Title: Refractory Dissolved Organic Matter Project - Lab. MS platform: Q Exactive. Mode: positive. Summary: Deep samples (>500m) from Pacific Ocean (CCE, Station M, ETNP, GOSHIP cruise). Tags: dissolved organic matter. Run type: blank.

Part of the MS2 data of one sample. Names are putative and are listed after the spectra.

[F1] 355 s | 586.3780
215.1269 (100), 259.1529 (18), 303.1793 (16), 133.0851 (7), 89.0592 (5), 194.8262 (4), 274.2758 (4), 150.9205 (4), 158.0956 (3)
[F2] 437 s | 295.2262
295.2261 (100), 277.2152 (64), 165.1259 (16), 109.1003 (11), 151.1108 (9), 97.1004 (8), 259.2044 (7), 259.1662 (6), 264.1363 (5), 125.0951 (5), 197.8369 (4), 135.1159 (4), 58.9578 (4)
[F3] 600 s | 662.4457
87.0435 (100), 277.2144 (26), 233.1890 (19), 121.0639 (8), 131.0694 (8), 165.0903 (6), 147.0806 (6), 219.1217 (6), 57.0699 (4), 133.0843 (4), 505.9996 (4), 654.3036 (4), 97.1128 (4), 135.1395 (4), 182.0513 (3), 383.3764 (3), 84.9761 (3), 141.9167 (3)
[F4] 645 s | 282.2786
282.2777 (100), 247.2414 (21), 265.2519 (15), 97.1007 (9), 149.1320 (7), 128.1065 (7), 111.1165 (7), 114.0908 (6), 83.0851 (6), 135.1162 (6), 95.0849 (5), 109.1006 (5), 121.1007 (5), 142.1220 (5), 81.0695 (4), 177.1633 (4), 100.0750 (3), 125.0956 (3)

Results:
F1 (586.3780): Fragment formulas: 259.1529 C13H23O5+, 215.1269 C11H19O4+. C27H56NO12+; most likely C27H52O12 as [M+NH4]+. No structure assigned. Confidence 0.95.
F2 (295.2262): C18H31O3+; most likely C18H30O3 as [M+H]+. No structure assigned. Confidence 0.89.
Ranked candidates for C18H30O3 [M+H]+: 8-(5-hexylfuran-2-yl)octanoic acid, CCCCCCc1ccc(CCCCCCCC(=O)O)o1: 0.30; 5-pentyl-2-furannonanoic acid, CCCCCc1ccc(CCCCCCCCC(=O)O)o1: 0.04; CCCc1oc(CCCCCCCCC(=O)O)c(C)c1C: 0.04; none of these: 0.62
F3 (662.4457): C34H64NO11+; most likely C34H60O11 as [M+NH4]+. No structure assigned.
Ranked candidates for C34H60O11 [M+NH4]+: CCCCCCCCc1ccc(OCCOCCOCCOCCOCCOCCOCCOCCOCCOC(C)=O)cc1: 0.48; CC(=O)OCCOCCOCCOCCOCCOCCOCCOCCOCCOc1ccc(C(C)(C)CC(C)(C)C)cc1 (in silico): 0.05; none of these: 0.47
F4 (282.2786): Assigned ions: 265.2519 C18H33O+, 247.2414 C18H31+. The ion is C18H36NO+. Class: Fatty Acyls. May be an in-source fragment. Confidence 1.00.
